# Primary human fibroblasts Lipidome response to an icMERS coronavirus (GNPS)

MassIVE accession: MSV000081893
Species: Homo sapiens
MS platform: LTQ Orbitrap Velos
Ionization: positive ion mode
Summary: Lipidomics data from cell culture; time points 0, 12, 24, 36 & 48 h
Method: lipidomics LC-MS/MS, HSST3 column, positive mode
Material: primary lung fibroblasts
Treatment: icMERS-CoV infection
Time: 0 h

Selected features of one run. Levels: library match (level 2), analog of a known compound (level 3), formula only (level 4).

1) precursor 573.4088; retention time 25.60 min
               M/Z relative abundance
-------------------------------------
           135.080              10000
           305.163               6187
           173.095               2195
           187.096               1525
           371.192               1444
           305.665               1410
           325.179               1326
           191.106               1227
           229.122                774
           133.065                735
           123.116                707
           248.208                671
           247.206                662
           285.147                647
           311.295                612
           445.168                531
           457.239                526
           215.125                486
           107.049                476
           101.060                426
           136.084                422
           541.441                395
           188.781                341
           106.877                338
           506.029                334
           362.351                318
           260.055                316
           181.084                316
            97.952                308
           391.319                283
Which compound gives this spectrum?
The ion is C30H57N2O8+. Another ion of the same compound would help confirm this. Estimated probability 0.96.
Peak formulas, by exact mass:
  371.192: C18H29NO7+•
  311.295: C20H39O2+
  305.163: C20H21N2O+
  285.147: C18H21O3+
  247.206: C17H27O+
  229.122: C15H17O2+
  191.106: C12H15O2+
  187.096: C9H15O4+
  173.095: C12H13O+
  135.080: C9H11O+
  133.065: C9H9O+
  123.116: C9H15+
  107.049: C7H7O+
  101.060: C5H9O2+

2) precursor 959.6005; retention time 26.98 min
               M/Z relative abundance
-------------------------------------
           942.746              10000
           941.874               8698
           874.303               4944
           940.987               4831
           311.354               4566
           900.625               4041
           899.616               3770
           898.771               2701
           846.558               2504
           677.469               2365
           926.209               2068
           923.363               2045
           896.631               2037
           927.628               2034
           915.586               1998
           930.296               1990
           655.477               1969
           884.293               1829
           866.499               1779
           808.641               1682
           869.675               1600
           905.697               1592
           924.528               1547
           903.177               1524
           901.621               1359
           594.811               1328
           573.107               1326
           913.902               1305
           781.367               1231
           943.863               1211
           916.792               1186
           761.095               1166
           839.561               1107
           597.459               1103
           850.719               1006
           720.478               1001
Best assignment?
No annotation.

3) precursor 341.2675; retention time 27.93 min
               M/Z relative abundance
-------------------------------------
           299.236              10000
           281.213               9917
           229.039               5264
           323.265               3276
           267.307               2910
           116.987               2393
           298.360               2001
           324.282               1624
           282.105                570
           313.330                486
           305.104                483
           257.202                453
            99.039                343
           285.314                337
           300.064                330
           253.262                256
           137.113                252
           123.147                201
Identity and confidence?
Unassigned.

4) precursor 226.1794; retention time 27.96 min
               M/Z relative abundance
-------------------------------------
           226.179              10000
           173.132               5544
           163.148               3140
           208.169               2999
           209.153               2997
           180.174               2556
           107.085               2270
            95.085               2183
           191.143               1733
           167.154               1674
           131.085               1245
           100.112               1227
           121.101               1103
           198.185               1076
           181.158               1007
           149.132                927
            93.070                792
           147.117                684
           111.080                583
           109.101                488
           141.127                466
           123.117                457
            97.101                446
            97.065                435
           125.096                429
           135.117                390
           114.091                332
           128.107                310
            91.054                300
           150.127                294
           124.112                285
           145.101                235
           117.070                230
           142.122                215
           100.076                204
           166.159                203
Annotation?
The ion is C13H24NO2+. Estimated probability 1.00.
Peak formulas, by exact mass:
  226.179: precursor
  209.153: C13H21O2+ loss of NH3
  208.169: C13H22NO+ loss of H2O
  198.185: C12H24NO+ loss of CO
  191.143: C13H19O+ loss of H2O + NH3
  181.158: C12H21O+ loss of CH3NO
  180.174: C12H22N+ loss of CH2O2
  173.132: C13H17+ loss of 2 H2O + NH3
  163.148: C12H19+ loss of CH5NO2
  150.127: C10H16N+ loss of C3H8O2
  149.132: C11H17+ loss of C2H7NO2
  147.117: C11H15+ loss of C2H9NO2
  145.101: C11H13+ loss of C2H11NO2
  141.127: C9H17O+ loss of C4H7NO
  135.117: C10H15+ loss of C3H9NO2
  131.085: C10H11+ loss of C3H13NO2
  128.107: C7H14NO+ loss of C6H10O
  125.096: C8H13O+ loss of C5H11NO
  124.112: C8H14N+ loss of C5H10O2
  123.117: C9H15+ loss of C4H9NO2
  121.101: C9H13+ loss of C4H11NO2
  117.070: C9H9+ loss of C4H15NO2
  114.091: C6H12NO+ loss of C7H12O
  111.080: C7H11O+ loss of C6H13NO
  109.101: C8H13+ loss of C5H11NO2
  107.085: C8H11+ loss of C5H13NO2
  100.112: C6H14N+ loss of C7H10O2
  97.101: C7H13+ loss of C6H11NO2
  97.065: C6H9O+ loss of C7H15NO
  95.085: C7H11+ loss of C6H13NO2
  93.070: C7H9+ loss of C6H15NO2
  91.054: C7H7+ loss of C6H17NO2

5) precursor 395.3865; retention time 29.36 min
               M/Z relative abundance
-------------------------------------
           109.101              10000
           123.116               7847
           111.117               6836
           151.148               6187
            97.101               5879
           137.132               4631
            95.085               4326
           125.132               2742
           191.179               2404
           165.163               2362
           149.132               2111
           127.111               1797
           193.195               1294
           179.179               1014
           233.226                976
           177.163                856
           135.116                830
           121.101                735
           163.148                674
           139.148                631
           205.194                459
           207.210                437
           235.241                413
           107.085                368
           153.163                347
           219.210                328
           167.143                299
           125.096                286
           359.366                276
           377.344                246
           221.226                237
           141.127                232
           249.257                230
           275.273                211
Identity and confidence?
C26H51O2+; most likely C26H50O2 as [M+H]+. No structure assigned. Estimated probability 0.80.
Peak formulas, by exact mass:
  235.241: C17H31+ loss of C9H20O2
  207.210: C15H27+ loss of C11H24O2
  205.194: C15H25+ loss of C11H26O2
  193.195: C14H25+
  191.179: C14H23+
  179.179: C13H23+
  177.163: C13H21+
  165.163: C12H21+
  163.148: C12H19+
  151.148: C11H19+
  149.132: C11H17+
  139.148: C10H19+
  137.132: C10H17+
  135.116: C10H15+
  127.111: C8H15O+
  125.132: C9H17+
  123.116: C9H15+
  121.101: C9H13+
  111.117: C8H15+
  109.101: C8H13+
  97.101: C7H13+
  95.085: C7H11+

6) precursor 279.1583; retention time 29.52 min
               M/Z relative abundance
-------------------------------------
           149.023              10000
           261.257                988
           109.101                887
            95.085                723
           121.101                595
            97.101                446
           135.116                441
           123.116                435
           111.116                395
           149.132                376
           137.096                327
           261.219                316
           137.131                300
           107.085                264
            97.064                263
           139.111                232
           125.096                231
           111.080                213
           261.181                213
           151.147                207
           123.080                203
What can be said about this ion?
C16H23O4+; most likely C16H22O4 as [M+H]+. No structure assigned. Estimated probability 0.98.
Peak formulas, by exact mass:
  149.023: C8H5O3+ loss of C8H18O
  135.116: C10H15+ loss of C6H8O4
  123.116: C9H15+ loss of C7H8O4
  121.101: C9H13+ loss of C7H10O4
  109.101: C8H13+ loss of C8H10O4
  97.101: C7H13+ loss of C9H10O4
  95.085: C7H11+ loss of C9H12O4
Possible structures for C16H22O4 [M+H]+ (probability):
  Dibutyl phthalate, CCCCOC(=O)c1ccccc1C(=O)OCCCC: 15%
  Diisobutyl phthalate, CC(C)COC(=O)c1ccccc1C(=O)OCC(C)C: 9%
  MEHP, CCCCC(CC)COC(=O)c1ccccc1C(=O)O: 5%
  something else: 71%

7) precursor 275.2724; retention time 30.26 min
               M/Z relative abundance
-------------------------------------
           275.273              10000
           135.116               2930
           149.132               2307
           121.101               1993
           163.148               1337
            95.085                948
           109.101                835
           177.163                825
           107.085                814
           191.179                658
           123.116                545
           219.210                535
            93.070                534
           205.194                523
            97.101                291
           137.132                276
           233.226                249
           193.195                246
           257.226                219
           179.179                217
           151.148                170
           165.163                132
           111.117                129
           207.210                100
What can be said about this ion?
The ion is C20H35+. Estimated probability 1.00.
Peak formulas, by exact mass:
  275.273: precursor
  233.226: C17H29+ loss of C3H6
  219.210: C16H27+ loss of C4H8
  205.194: C15H25+ loss of C5H10
  193.195: C14H25+ loss of C6H10
  191.179: C14H23+ loss of C6H12
  179.179: C13H23+ loss of C7H12
  177.163: C13H21+ loss of C7H14
  165.163: C12H21+ loss of C8H14
  163.148: C12H19+ loss of C8H16
  151.148: C11H19+ loss of C9H16
  149.132: C11H17+ loss of C9H18
  137.132: C10H17+ loss of C10H18
  135.116: C10H15+ loss of C10H20
  123.116: C9H15+ loss of C11H20
  121.101: C9H13+ loss of C11H22
  111.117: C8H15+ loss of C12H20
  109.101: C8H13+ loss of C12H22
  107.085: C8H11+ loss of C12H24
  97.101: C7H13+ loss of C13H22
  95.085: C7H11+ loss of C13H24
  93.070: C7H9+ loss of C13H26

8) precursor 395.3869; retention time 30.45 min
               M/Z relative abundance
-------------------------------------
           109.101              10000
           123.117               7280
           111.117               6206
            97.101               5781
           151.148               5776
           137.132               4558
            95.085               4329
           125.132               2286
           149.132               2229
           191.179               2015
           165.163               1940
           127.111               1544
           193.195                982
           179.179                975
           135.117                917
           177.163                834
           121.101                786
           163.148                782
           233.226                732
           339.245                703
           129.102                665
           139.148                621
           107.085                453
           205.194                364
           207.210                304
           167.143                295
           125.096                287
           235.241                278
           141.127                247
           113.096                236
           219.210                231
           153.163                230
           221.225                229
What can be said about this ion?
C26H51O2+; most likely C26H50O2 as [M+H]+. No structure assigned. Estimated probability 0.80.
Peak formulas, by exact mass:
  193.195: C14H25+
  191.179: C14H23+
  179.179: C13H23+
  177.163: C13H21+
  165.163: C12H21+
  163.148: C12H19+
  151.148: C11H19+
  149.132: C11H17+
  139.148: C10H19+
  137.132: C10H17+
  135.117: C10H15+
  127.111: C8H15O+
  125.132: C9H17+
  123.117: C9H15+
  121.101: C9H13+
  111.117: C8H15+
  109.101: C8H13+
  107.085: C8H11+
  97.101: C7H13+
  95.085: C7H11+

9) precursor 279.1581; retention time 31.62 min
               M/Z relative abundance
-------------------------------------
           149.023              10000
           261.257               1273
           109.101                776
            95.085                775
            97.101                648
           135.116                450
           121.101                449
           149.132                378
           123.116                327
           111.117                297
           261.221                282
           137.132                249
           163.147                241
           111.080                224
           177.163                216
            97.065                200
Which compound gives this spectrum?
C16H23O4+; most likely C16H22O4 as [M+H]+. No structure assigned. Estimated probability 0.98.
Peak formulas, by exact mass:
  149.023: C8H5O3+ loss of C8H18O
  135.116: C10H15+ loss of C6H8O4
  121.101: C9H13+ loss of C7H10O4
  109.101: C8H13+ loss of C8H10O4
  97.101: C7H13+ loss of C9H10O4
  95.085: C7H11+ loss of C9H12O4
Possible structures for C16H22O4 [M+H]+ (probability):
  Dibutyl phthalate, CCCCOC(=O)c1ccccc1C(=O)OCCCC: 15%
  Diisobutyl phthalate, CC(C)COC(=O)c1ccccc1C(=O)OCC(C)C: 9%
  MEHP, CCCCC(CC)COC(=O)c1ccccc1C(=O)O: 5%
  something else: 71%

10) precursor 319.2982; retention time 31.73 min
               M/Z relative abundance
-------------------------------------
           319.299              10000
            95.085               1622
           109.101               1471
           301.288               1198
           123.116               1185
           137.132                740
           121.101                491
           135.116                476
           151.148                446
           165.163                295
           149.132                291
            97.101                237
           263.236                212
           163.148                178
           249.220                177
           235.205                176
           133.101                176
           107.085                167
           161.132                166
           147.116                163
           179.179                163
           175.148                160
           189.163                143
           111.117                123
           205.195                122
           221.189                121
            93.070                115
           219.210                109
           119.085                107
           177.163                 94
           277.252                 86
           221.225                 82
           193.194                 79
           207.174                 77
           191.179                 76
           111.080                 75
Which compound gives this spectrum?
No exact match. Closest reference: FA 18:2 ([M+H-H2O]+ 263.2369), shifted by +56.0626 (+C4H8). That gives C22H39O+. Most simply C4H8 more (longer chain), position undetermined. Treat the relationship as a lead only.
Peak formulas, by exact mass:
  319.299: precursor
  301.288: C22H37+ loss of H2O
  263.236: C18H31O+ loss of C4H8
  221.225: C16H29+ loss of C6H10O
  219.210: C16H27+ loss of C6H12O
  207.174: C14H23O+ loss of C8H16
  205.195: C15H25+ loss of C7H14O
  193.194: C14H25+ loss of C8H14O
  191.179: C14H23+ loss of C8H16O
  189.163: C14H21+ loss of C8H18O
  179.179: C13H23+ loss of C9H16O
  177.163: C13H21+ loss of C9H18O
  175.148: C13H19+ loss of C9H20O
  165.163: C12H21+ loss of C10H18O
  163.148: C12H19+ loss of C10H20O
  161.132: C12H17+ loss of C10H22O
  151.148: C11H19+ loss of C11H20O
  149.132: C11H17+ loss of C11H22O
  147.116: C11H15+ loss of C11H24O
  137.132: C10H17+ loss of C12H22O
  135.116: C10H15+ loss of C12H24O
  133.101: C10H13+ loss of C12H26O
  123.116: C9H15+ loss of C13H24O
  121.101: C9H13+ loss of C13H26O
  119.085: C9H11+
  111.117: C8H15+
  111.080: C7H11O+
  109.101: C8H13+
  107.085: C8H11+
  97.101: C7H13+
  95.085: C7H11+
  93.070: C7H9+

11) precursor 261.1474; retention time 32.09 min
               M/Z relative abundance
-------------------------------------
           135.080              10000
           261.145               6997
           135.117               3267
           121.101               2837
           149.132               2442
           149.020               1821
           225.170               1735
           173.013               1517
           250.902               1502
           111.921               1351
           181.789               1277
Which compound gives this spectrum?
The ion is C16H21O3+. Estimated probability 0.94.
Peak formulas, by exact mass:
  261.145: precursor
  149.132: C11H17+ loss of C5H4O3
  135.117: C10H15+ loss of C6H6O3
  135.080: C9H11O+ loss of C7H10O2
  121.101: C9H13+ loss of C7H8O3
Possible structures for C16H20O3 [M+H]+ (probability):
  COc1ccc(CC2(C)C(=O)CCCC2=O)cc1C: 13%
  something else: 87%

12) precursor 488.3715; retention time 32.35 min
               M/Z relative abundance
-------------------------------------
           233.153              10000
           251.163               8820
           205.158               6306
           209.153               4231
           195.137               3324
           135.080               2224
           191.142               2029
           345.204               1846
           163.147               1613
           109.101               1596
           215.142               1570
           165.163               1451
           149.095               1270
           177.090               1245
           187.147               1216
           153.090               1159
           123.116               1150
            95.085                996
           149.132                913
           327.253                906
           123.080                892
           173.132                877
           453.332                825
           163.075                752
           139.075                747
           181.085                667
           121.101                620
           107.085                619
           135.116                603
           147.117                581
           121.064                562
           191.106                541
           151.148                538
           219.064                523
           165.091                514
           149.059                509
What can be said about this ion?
The ion is C30H50NO4+. Estimated probability 0.99.
Peak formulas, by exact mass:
  345.204: C21H29O4+ loss of C9H21N
  327.253: C19H35O4+ loss of C11H15N
  251.163: C15H23O3+
  233.153: C15H21O2+
  219.064: C12H11O4+
  215.142: C15H19O+
  209.153: C13H21O2+
  205.158: C14H21O+
  195.137: C12H19O2+
  191.142: C13H19O+
  191.106: C12H15O2+
  187.147: C14H19+
  181.085: C10H13O3+
  177.090: C11H13O2+
  173.132: C13H17+
  165.163: C12H21+
  165.091: C10H13O2+
  163.147: C12H19+
  163.075: C10H11O2+
  153.090: C9H13O2+
  151.148: C11H19+
  149.132: C11H17+
  149.095: C10H13O+
  149.059: C9H9O2+
  147.117: C11H15+
  139.075: C8H11O2+
  135.116: C10H15+
  135.080: C9H11O+
  123.116: C9H15+
  123.080: C8H11O+
  121.101: C9H13+
  121.064: C8H9O+
  109.101: C8H13+
  107.085: C8H11+
  95.085: C7H11+

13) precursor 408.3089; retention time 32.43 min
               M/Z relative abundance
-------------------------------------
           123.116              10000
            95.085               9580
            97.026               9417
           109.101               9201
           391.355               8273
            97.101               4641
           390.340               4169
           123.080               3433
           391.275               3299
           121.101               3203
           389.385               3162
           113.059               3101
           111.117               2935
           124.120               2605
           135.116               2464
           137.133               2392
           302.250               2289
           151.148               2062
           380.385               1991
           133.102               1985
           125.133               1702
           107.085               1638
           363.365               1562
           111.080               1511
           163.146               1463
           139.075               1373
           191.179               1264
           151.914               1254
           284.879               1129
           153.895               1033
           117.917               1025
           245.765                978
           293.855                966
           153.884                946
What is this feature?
The ion is C24H42NO4+. Estimated probability 0.95.
Peak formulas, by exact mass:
  191.179: C14H23+
  151.148: C11H19+
  139.075: C8H11O2+
  137.133: C10H17+
  135.116: C10H15+
  125.133: C9H17+
  123.116: C9H15+
  123.080: C8H11O+
  121.101: C9H13+
  113.059: C6H9O2+
  111.117: C8H15+
  111.080: C7H11O+
  109.101: C8H13+
  107.085: C8H11+
  97.101: C7H13+
  95.085: C7H11+

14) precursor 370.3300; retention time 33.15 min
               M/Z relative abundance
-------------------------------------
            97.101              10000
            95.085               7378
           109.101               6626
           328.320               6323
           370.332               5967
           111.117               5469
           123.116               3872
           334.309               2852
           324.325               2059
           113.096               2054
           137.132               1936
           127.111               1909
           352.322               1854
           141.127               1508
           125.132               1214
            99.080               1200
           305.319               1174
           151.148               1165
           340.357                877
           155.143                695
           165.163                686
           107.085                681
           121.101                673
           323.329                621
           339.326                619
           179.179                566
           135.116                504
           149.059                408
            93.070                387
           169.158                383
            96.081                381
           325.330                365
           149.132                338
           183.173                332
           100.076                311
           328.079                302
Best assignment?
C22H44NO3+; most likely C22H43NO3 as [M+H]+. No structure assigned. Estimated probability 0.95.
Peak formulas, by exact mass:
  370.332: precursor
  334.309: C22H40NO+ loss of 2 H2O
  328.320: C20H42NO2+ loss of C2H2O
  324.325: C21H42NO+ loss of CH2O2
  179.179: C13H23+ loss of C9H21NO3
  165.163: C12H21+
  155.143: C10H19O+
  151.148: C11H19+
  141.127: C9H17O+
  137.132: C10H17+
  135.116: C10H15+
  127.111: C8H15O+
  125.132: C9H17+
  123.116: C9H15+
  121.101: C9H13+
  113.096: C7H13O+
  111.117: C8H15+
  109.101: C8H13+
  107.085: C8H11+
  99.080: C6H11O+
  97.101: C7H13+
  95.085: C7H11+

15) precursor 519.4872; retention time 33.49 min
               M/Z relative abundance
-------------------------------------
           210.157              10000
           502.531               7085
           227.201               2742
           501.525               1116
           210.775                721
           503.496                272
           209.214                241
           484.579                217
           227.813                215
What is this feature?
No annotation.

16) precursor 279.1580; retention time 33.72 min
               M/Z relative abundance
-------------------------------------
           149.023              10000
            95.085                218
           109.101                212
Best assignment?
C16H22O4, seen as [M+H]+. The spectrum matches Dibutyl phthalate, c1(C(=O)OCCCC)ccccc1C(=O)OCCCC (MSI level 2). Regioisomers cannot be ruled out by MS2.
Peak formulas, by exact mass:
  149.023: C8H5O3+ loss of C8H18O
  109.101: C8H13+ loss of C8H10O4
  95.085: C7H11+ loss of C9H12O4

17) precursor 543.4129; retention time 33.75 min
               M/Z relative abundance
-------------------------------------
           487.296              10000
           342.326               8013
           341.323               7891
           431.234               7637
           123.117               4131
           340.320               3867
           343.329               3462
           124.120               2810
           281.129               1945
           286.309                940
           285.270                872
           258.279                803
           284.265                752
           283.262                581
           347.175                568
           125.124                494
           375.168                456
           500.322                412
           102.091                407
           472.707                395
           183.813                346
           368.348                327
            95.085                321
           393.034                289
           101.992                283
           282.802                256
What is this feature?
Unassigned.

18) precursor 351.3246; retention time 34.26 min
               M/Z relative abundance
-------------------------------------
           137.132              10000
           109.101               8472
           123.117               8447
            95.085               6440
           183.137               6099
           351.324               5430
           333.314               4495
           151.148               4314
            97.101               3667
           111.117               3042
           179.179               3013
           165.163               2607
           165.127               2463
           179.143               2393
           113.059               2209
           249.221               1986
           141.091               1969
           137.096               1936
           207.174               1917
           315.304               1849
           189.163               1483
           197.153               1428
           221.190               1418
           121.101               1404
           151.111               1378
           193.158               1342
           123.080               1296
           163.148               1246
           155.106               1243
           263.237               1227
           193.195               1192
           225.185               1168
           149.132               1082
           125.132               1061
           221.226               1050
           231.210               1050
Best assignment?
The ion is C23H43O2+. Estimated probability 0.98.
Peak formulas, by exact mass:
  351.324: precursor
  333.314: C23H41O+ loss of H2O
  315.304: C23H39+ loss of 2 H2O
  263.237: C18H31O+ loss of C5H12O
  249.221: C17H29O+ loss of C6H14O
  225.185: C14H25O2+ loss of C9H18
  221.226: C16H29+ loss of C7H14O2
  221.190: C15H25O+ loss of C8H18O
  207.174: C14H23O+ loss of C9H20O
  197.153: C12H21O2+ loss of C11H22
  193.195: C14H25+ loss of C9H18O2
  193.158: C13H21O+ loss of C10H22O
  189.163: C14H21+ loss of C9H22O2
  183.137: C11H19O2+ loss of C12H24
  179.179: C13H23+ loss of C10H20O2
  179.143: C12H19O+ loss of C11H24O
  165.163: C12H21+ loss of C11H22O2
  165.127: C11H17O+ loss of C12H26O
  163.148: C12H19+ loss of C11H24O2
  155.106: C9H15O2+ loss of C14H28
  151.148: C11H19+
  151.111: C10H15O+
  149.132: C11H17+
  141.091: C8H13O2+
  137.132: C10H17+
  137.096: C9H13O+
  125.132: C9H17+
  123.117: C9H15+
  123.080: C8H11O+
  121.101: C9H13+
  113.059: C6H9O2+
  111.117: C8H15+
  109.101: C8H13+
  97.101: C7H13+
  95.085: C7H11+
